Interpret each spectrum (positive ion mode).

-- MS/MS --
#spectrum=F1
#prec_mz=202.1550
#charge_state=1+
[102.0918,1]
[144.1021,100] (C7H14NO2+)
Assignment: Composition C9H20N3O2+; not identified further. Estimated probability 0.95. Retention 542 s. Collision energy 30.

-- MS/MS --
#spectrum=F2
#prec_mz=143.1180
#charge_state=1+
[58.0658,10] (C3H8N+)
[84.0815,15] (C5H10N+)
[98.0604,11] (C5H8NO+)
[126.0915,100] (C7H12NO+)
[143.1178,6] (C7H15N2O+ precursor)
Assignment: Composition C7H15N2O+; not identified further. Estimated probability 1.00. Retention 544 s. Collision energy 30.

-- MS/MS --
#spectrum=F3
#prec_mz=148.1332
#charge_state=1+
[58.0659,1] (C3H8N+)
[60.0815,11] (C3H10N+)
[89.0604,2]
[119.8433,1]
[148.1333,100] (C7H18NO2+ precursor)
Assignment: Composition C7H18NO2+; not identified further. Class: Organonitrogen compounds. Estimated probability 1.00. Retention 545 s. Collision energy 30.
Candidates for C7H18NO2 [M]+, with the chance of each: 0.14 2-(2-hydroxyethoxy)ethyl-trimethylazanium, C[N+](C)(C)CCOCCO | 0.08 CC(O)C(O)C[N+](C)(C)C (in silico) | 0.05 2,4-dihydroxybutyl(trimethyl)azanium, C[N+](C)(C)CC(O)CCO | 0.73 none of these

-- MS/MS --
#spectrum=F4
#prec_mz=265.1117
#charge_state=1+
[81.0454,1]
[104.9927,2]
[122.0716,100] (C6H8N3+)
[144.0479,26] (C6H10NOS+)
Assignment: Composition C12H17N4OS+; not identified further. Class: Diazines. Estimated probability 1.00. Retention 548 s. Collision energy 30.

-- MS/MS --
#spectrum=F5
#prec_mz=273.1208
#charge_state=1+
[156.0423,100] (C5H11KNO2+)
Assignment: Composition C10H22KN2O4+; not identified further. This ion alone may not settle the call. Estimated probability 0.97. Retention 552 s. Collision energy 30.

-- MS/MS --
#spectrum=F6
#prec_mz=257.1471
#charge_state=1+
[140.0684,100] (C5H11NNaO2+)
[216.0544,2]
[257.1472,2] (C10H22N2NaO4+ precursor)
Assignment: Composition C10H22N2NaO4+; not identified further. Class: Carboxylic acids and derivatives. Estimated probability 0.96. Retention 553 s. Collision energy 30.

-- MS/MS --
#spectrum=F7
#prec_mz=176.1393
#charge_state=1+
[118.0866,100] (C5H12NO2+)
[132.0212,2]
Assignment: Composition C7H18N3O2+; not identified further. Estimated probability 0.92. Retention 558 s. Collision energy 30.

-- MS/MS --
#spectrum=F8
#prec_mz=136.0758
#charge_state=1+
[60.0563,2]
[72.0813,2]
[91.0548,100] (C7H7+)
[93.1027,2]
[94.0405,4]
[107.0496,3]
[109.0653,3]
[118.0652,4] (C8H8N+)
[119.0354,12]
[119.0494,60] (C8H7O+)
[136.0756,78] (C8H10NO+ precursor)
Assignment: Composition C8H10NO+; not identified further. Possibly formed in the source. Estimated probability 1.00. Retention 564 s. Collision energy 30.

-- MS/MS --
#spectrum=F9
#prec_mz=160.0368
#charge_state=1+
[71.0693,1]
[72.0814,12]
[101.0602,2]
[116.0474,100] (C6H7NNa+)
[126.1280,1]
[157.0740,2]
[160.0370,68] (C7H7NNaO2+ precursor)
Assignment: Ion C7H7NNaO2+, likely [M+Na]+ of C7H7NO2; structure open. Estimated probability 0.94. Retention 575 s. Collision energy 30.
Candidates for C7H7NO2 [M+Na]+, with the chance of each: 0.14 2-Pyridylacetic acid, O=C(O)Cc1ccccn1 | 0.03 6-methylpyridine-2-carboxylic acid, Cc1cccc(C(=O)O)n1 | 0.83 none of these

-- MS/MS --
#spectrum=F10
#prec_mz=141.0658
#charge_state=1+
[75.1004,6]
[95.0609,100] (C5H7N2+)
[115.0928,1]
[141.0658,18] (C6H9N2O2+ precursor)
Assignment: Ion C6H9N2O2+, likely [M+H]+ of C6H8N2O2; structure open. Estimated probability 0.99. Retention 577 s. Collision energy 30.
Candidates for C6H8N2O2 [M+H]+, with the chance of each: 0.13 Methylimidazoleacetic acid, Cn1cnc(CC(=O)O)c1 | 0.87 none of these

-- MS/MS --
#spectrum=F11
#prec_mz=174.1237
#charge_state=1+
[71.0611,3] (C3H7N2+)
[86.0607,2] (C4H8NO+)
[87.0447,5] (C4H7O2+)
[88.0875,1] (C3H10N3+)
[104.0711,4] (C4H10NO2+)
[129.1024,1] (C6H13N2O+)
[156.1130,1] (C7H14N3O+)
[174.1239,100] (C7H16N3O2+ precursor)
Assignment: Ion C7H16N3O2+, likely [M+H]+ of C7H15N3O2; structure open. Estimated probability 0.92. Retention 583 s. Collision energy 30.
Candidates for C7H15N3O2 [M+H]+, with the chance of each: 0.14 4-[[amino(dimethylamino)methylidene]amino]butanoic acid, CN(C)C(N)=NCCCC(=O)O | 0.86 none of these

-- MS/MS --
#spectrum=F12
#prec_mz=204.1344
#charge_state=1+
[71.0498,2] (C4H7O+)
[71.0611,2] (C3H7N2+)
[88.0875,1]
[117.0549,1] (C5H9O3+)
[134.0813,8] (C5H12NO3+)
[158.1289,25] (C7H16N3O+)
[204.1345,100] (C8H18N3O3+ precursor)
Assignment: Ion C8H18N3O3+, likely [M+H]+ of C8H17N3O3; structure open. Estimated probability 0.97. Retention 586 s. Collision energy 30.
Candidates for C8H17N3O3 [M+H]+, with the chance of each: 0.22 CN=C(NC)NCCCC(O)C(=O)O (in silico) | 0.78 none of these

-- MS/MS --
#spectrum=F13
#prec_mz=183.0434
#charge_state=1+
[102.0555,1]
[108.0118,6] (C2H6NO2S+)
[108.9958,1]
[126.0222,44] (C2H8NO3S+)
[136.0065,9] (C3H6NO3S+)
[166.0170,13] (C4H8NO4S+)
[183.0436,100] (C4H11N2O4S+ precursor)
Assignment: Ion C4H11N2O4S+, likely [M+H]+ of C4H10N2O4S; structure open. Estimated probability 0.99. Retention 586 s. Collision energy 30.
Candidates for C4H10N2O4S [M+H]+, with the chance of each: 0.46 2-[(2-aminoacetyl)amino]ethanesulfonic acid, NCC(=O)NCCS(=O)(=O)O | 0.54 none of these

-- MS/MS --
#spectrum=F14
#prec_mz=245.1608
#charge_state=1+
[56.0502,3] (C3H6N+)
[70.0658,9] (C4H8N+)
[71.0611,8] (C3H7N2+)
[112.0760,4] (C6H10NO+)
[114.0917,7] (C6H12NO+)
[115.0869,27] (C5H11N2O+)
[116.0709,8] (C5H10NO2+)
[127.0868,7] (C6H11N2O+)
[133.0971,2]
[139.0866,4] (C7H11N2O+)
[157.0973,34] (C7H13N2O2+)
[158.0813,57] (C7H12NO3+)
[158.1289,2]
[172.1080,10] (C7H14N3O2+)
[175.1078,34] (C7H15N2O3+)
[203.1503,16] (C8H19N4O2+)
[214.1186,21] (C9H16N3O3+)
[245.1609,100] (C10H21N4O3+ precursor)
Assignment: Ion C10H21N4O3+, likely [M+H]+ of C10H20N4O3; structure open. Class: Carboxylic acids and derivatives. Estimated probability 0.94. Retention 592 s. Collision energy 30.
Candidates for C10H20N4O3 [M+H]+, with the chance of each: 0.22 CN=C(NC)NCCCC(NC(C)=O)C(=O)O (in silico) | 0.78 none of these

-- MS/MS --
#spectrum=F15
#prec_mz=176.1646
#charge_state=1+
[57.0343,4] (C3H5O+)
[60.0816,18] (C3H10N+)
[99.0810,22] (C6H11O+)
[116.1074,1] (C6H14NO+)
[118.0866,14] (C5H12NO2+)
[176.1647,100] (C9H22NO2+ precursor)
Assignment: Composition C9H22NO2+; not identified further. Estimated probability 1.00. Retention 595 s. Collision energy 30.

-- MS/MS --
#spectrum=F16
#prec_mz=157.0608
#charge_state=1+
[58.0659,1]
[70.0659,5] (C4H8N+)
[83.0610,3]
[111.0558,100] (C5H7N2O+)
[116.0710,6]
[139.0504,1]
[140.1435,4]
[157.0610,67] (C6H9N2O3+ precursor)
Assignment: Ion C6H9N2O3+, likely [M+H]+ of C6H8N2O3; structure open. Estimated probability 1.00. Retention 598 s. Collision energy 30.
Candidates for C6H8N2O3 [M+H]+, with the chance of each: 0.35 O=C(O)C(O)Cc1c[nH]cn1 | 0.04 2-(5-hydroxy-3-methylimidazol-4-yl)acetic acid, Cn1cnc(O)c1CC(=O)O | 0.04 2-hydroxy-2-(3-methylimidazol-4-yl)acetic acid, Cn1cncc1C(O)C(=O)O | 0.57 none of these

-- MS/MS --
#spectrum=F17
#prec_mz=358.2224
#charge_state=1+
[60.0815,24] (C3H10N+)
[85.0291,67] (C4H5O2+)
[93.0704,2]
[107.0860,9] (C8H11+)
[109.1016,22] (C8H13+)
[123.1171,13] (C9H15+)
[133.1014,11] (C10H13+)
[144.1020,10] (C7H14NO2+)
[151.1119,66] (C10H15O+)
[157.0499,2]
[161.0961,3]
[169.1224,6] (C10H17O2+)
[179.1068,95] (C11H15O2+)
[197.1174,5] (C11H17O3+)
[199.0964,2]
[253.1436,38] (C14H21O4+)
[281.1385,35] (C15H21O5+)
[358.2226,100] (C18H32NO6+ precursor)
Assignment: acylcarnitine; CAR 11:2;O2; C18H31NO6; [M+H]+. Retention 602 s. Collision energy 30.

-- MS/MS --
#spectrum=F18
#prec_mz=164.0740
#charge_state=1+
[61.0114,12] (C2H5S+)
[87.0447,15] (C4H7O2+)
[101.0060,3]
[105.0373,1]
[118.0865,4] (C5H12NO2+)
[119.0164,28] (C4H7O2S+)
[147.0475,100] (C6H11O2S+)
[164.0735,1] (C6H14NO2S+ precursor)
Assignment: Composition C6H14NO2S+; not identified further. Class: Carboxylic acids and derivatives. Estimated probability 1.00. Retention 603 s. Collision energy 30.

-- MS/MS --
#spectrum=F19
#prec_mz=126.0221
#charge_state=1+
[88.9559,1]
[93.0542,1]
[108.0118,52] (C2H6NO2S+)
[108.9957,2]
[126.0222,100] (C2H8NO3S+ precursor)
Assignment: Composition C2H8NO3S+; not identified further. Class: Organic sulfonic acids and derivatives. Possibly formed in the source. Estimated probability 1.00. Retention 611 s. Collision energy 30.

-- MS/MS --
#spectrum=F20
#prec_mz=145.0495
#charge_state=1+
[84.0814,8]
[85.0290,100] (C4H5O2+)
[85.0849,13]
[114.0964,7]
[121.1216,7]
[121.9661,34]
[127.0020,6]
[130.0818,9]
Assignment: Composition C6H9O4+; not identified further. Estimated probability 0.94. Retention 612 s. Collision energy 30.

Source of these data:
Sample origin: Mus musculus
Acquired on: Thermo Q Exactive HF-X Orbitrap
Study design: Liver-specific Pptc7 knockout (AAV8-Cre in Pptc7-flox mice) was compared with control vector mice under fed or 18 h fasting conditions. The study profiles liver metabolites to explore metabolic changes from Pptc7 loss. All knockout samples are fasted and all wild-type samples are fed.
This injection: extract: acetonitrile/methanol/water 4/4/2; method: HILIC positive mode; genotype: hepatic Pptc7 knockout; treatment: fasting 18 h; material: Liver
Dataset: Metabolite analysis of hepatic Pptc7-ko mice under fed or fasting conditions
